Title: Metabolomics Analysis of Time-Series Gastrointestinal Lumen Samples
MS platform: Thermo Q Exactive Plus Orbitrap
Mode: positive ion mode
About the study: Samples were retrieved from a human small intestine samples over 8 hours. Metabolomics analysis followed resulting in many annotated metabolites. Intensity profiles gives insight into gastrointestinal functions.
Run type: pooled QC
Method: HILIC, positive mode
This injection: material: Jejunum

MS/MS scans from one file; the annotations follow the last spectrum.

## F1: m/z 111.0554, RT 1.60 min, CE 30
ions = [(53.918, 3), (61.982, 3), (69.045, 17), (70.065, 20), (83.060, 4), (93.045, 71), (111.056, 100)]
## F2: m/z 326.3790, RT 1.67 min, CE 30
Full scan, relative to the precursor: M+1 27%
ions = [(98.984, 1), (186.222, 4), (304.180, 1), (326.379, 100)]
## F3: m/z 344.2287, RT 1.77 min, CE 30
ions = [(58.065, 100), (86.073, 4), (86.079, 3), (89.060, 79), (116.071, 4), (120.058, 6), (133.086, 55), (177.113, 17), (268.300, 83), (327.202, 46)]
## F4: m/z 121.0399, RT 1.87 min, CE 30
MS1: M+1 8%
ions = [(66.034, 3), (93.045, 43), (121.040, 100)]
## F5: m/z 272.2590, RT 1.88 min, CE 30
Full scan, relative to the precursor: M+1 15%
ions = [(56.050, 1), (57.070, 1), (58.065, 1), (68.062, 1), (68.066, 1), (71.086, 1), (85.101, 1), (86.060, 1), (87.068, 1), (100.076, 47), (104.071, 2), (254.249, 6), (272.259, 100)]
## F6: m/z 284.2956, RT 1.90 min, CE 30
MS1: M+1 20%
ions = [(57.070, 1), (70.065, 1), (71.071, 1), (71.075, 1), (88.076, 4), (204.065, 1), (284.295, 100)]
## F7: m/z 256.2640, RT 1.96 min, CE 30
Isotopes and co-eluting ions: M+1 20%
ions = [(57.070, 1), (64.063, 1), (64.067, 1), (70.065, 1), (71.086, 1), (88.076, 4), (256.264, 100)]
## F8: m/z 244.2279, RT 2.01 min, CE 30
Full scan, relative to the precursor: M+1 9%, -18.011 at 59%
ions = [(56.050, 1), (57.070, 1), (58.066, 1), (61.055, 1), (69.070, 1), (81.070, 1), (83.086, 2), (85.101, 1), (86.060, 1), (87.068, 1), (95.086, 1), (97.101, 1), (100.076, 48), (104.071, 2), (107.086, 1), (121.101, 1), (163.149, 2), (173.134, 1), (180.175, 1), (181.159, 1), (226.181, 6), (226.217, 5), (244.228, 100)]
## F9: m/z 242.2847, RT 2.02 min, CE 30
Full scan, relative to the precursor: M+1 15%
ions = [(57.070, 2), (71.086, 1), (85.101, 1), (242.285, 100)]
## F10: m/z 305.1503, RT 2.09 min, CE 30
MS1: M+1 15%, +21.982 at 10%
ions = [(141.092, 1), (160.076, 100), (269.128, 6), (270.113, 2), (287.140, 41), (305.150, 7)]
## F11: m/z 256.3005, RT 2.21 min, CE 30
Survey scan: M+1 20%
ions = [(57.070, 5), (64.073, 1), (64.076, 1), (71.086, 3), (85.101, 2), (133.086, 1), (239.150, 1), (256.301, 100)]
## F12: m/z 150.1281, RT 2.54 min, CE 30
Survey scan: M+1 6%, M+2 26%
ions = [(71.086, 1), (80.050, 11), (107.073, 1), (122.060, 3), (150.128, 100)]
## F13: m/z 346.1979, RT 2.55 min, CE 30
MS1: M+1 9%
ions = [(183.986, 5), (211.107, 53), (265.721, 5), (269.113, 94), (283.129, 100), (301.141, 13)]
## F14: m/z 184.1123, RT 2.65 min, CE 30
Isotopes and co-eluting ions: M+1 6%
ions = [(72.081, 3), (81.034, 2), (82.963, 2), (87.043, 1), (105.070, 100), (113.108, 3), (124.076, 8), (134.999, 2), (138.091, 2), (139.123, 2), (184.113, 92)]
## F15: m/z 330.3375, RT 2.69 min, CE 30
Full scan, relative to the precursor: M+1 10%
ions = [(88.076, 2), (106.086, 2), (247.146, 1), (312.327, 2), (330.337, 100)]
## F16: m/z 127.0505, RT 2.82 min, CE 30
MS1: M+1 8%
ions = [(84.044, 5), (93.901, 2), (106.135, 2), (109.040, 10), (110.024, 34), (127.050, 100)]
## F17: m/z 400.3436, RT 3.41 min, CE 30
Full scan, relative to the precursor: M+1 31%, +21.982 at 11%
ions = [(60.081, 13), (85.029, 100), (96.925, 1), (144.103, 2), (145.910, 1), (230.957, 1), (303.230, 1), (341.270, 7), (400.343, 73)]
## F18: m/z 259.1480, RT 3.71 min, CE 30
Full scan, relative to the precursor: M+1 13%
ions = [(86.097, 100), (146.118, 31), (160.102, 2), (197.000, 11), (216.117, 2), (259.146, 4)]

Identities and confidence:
F1 (111.0554): C5H7N2O+; most likely C5H6N2O as [M+H]+. No structure assigned. Class: Organooxygen compounds.
Annotated peaks: 111.056 precursor; 93.045 C5H5N2+ (H2O lost); 83.060 C4H7N2+ (CO lost); 69.045 C3H5N2+ (C2H2O lost)
Structure candidates for C5H6N2O [M+H]+, most likely first: 1-(1H-imidazol-5-yl)ethanone, CC(=O)c1cnc[nH]1: 16%; other: 84%
F2 (326.3790): Didecyl-dimethylammonium, CCCCCCCCCC[N+](C)(C)CCCCCCCCCC or a close isomer (C22H48N, [M]+). Class: Organonitrogen compounds.
Annotated peaks: 326.379 precursor; 186.222 C12H28N+ (C10H20 lost)
Structure candidates for C22H48N [M]+, most likely first: Didecyl-dimethylammonium, CCCCCCCCCC[N+](C)(C)CCCCCCCCCC: 90%; other: 10%
F3 (344.2287): Composition C14H34NO8+; not identified further.
Annotated peaks: 327.202 C14H31O8+ (NH3 lost); 177.113 C8H17O4+ (C6H17NO4 lost); 133.086 C6H13O3+; 89.060 C4H9O2+
F4 (121.0399): Composition C6H5N2O+; not identified further.
Annotated peaks: 121.040 precursor; 93.045 C5H5N2+ (CO lost); 66.034 C4H4N+ (C2HNO lost)
Structure candidates for C6H4N2O [M+H]+, most likely first: 2-formylpyrrole-1-carbonitrile, N#Cn1cccc1C=O: 4%; pyrrolo[1,2-a]imidazol-5-one, O=C1C=Cc2nccn21: 4%; 5-formyl-1H-pyrrole-2-carbonitrile, N#Cc1ccc(C=O)[nH]1: 4%; other: 88%
F5 (272.2590): C16H34NO2+; most likely C16H33NO2 as [M+H]+. No structure assigned.
Annotated peaks: 272.259 precursor; 254.249 C16H32NO+ (H2O lost); 104.071 C4H10NO2+ (C12H24 lost); 100.076 C5H10NO+ (C11H24O lost)
Structure candidates for C16H33NO2 [M+H]+, most likely first: 4-dodecyl-4-oxidomorpholin-4-ium, CCCCCCCCCCCC[N+]1([O-])CCOCC1: 23%; other: 77%
F6 (284.2956): C18H38NO+; most likely C18H37NO as [M+H]+. No structure assigned.
Annotated peaks: 284.295 precursor; 88.076 C4H10NO+ (C14H28 lost); 70.065 C4H8N+; 57.070 C4H9+
Structure candidates for C18H37NO [M+H]+, most likely first: 4-tetradecylmorpholine, CCCCCCCCCCCCCCN1CCOCC1: 43%; other: 57%
F7 (256.2640): C16H34NO+; most likely C16H33NO as [M+H]+. No structure assigned.
Annotated peaks: 256.264 precursor; 88.076 C4H10NO+ (C12H24 lost); 71.086 C5H11+ (C11H23NO lost); 70.065 C4H8N+ (C12H26O lost); 57.070 C4H9+ (C12H25NO lost)
Structure candidates for C16H33NO [M+H]+, most likely first: 4-Dodecylmorpholine, CCCCCCCCCCCCN1CCOCC1: 25%; other: 75%
F8 (244.2279): C14H30NO2+; most likely C14H29NO2 as [M+H]+. No structure assigned.
Annotated peaks: 244.228 precursor; 226.217 C14H28NO+ (H2O lost); 163.149 C12H19+ (C2H11NO2 lost); 104.071 C4H10NO2+ (C10H20 lost); 100.076 C5H10NO+ (C9H20O lost); 83.086 C6H11+ (C8H19NO2 lost)
F9 (242.2847): Composition C16H36N+; not identified further. Class: Organonitrogen compounds.
Annotated peaks: 242.285 precursor; 85.101 C6H13+ (C10H23N lost); 71.086 C5H11+ (C11H25N lost); 57.070 C4H9+ (C12H27N lost)
F10 (305.1503): C16H21N2O4+; most likely C16H20N2O4 as [M+H]+. No structure assigned.
Annotated peaks: 305.150 precursor; 287.140 C16H19N2O3+ (H2O lost); 269.128 C16H17N2O2+ (2 H2O lost); 160.076 C10H10NO+ (C6H11NO3 lost)
Structure candidates for C16H20N2O4 [M+H]+, most likely first: O=C(O)CCCCC(=O)NCCc1c[nH]c2ccc(O)cc12 (in silico): 20%; other: 80%
F11 (256.3005): Composition C17H38N+; not identified further.
Annotated peaks: 256.301 precursor; 85.101 C6H13+ (C11H25N lost); 71.086 C5H11+ (C12H27N lost); 57.070 C4H9+ (C13H29N lost)
F12 (150.1281): Composition C10H16N+; not identified further. Class: Pyridines and derivatives.
Annotated peaks: 150.128 precursor; 80.050 C5H6N+ (C5H10 lost); 71.086 C5H11+ (C5H5N lost)
Structure candidates for C10H16N [M]+, most likely first: 1-pentylpyridin-1-ium, CCCCC[n+]1ccccc1: 16%; 1-(3-methylbutyl)pyridin-1-ium, CC(C)CC[n+]1ccccc1: 10%; other: 74%
F13 (346.1979): Unassigned.
F14 (184.1123): C13H14N+; most likely C13H14N as [M]+. No structure assigned.
Annotated peaks: 184.113 precursor; 105.070 C8H9+ (C5H5N lost)
Structure candidates for C13H14N [M]+, most likely first: 1-[(3-methylphenyl)methyl]pyridin-1-ium, Cc1cccc(C[n+]2ccccc2)c1: 18%; 1-(2-phenylethyl)pyridin-1-ium, c1ccc(CC[n+]2ccccc2)cc1: 14%; 1-[(2-methylphenyl)methyl]pyridin-1-ium, Cc1ccccc1C[n+]1ccccc1: 8%; other: 60%
F15 (330.3375): Composition C20H44NO2+; not identified further.
Annotated peaks: 330.337 precursor; 312.327 C20H42NO+ (H2O lost)
F16 (127.0505): C5H7N2O2+; most likely C5H6N2O2 as [M+H]+. No structure assigned. Class: Diazines.
Annotated peaks: 127.050 precursor; 110.024 C5H4NO2+ (NH3 lost); 109.040 C5H5N2O+ (H2O lost); 84.044 C4H6NO+ (HNCO lost)
Structure candidates for C5H6N2O2 [M+H]+, most likely first: Thymine, Cc1cnc(O)nc1O: 32%; 6-methyl-1H-pyrimidine-2,4-dione, Cc1cc(=O)[nH]c(=O)[nH]1: 7%; other: 61%
F17 (400.3436): Lipid: CAR 16:0 (C23H45NO4, [M+H]+).
Annotated peaks: 400.343 precursor; 341.270 C20H37O4+ (C3H9N lost); 85.029 C4H5O2+; 60.081 C3H10N+
F18 (259.1480): Composition C12H23N2O2S+; not identified further. This ion alone may not settle the call.
Annotated peaks: 259.146 precursor; 146.118 C7H16NO2+ (C5H7NS lost); 86.097 C5H12N+ (C7H11NO2S lost)
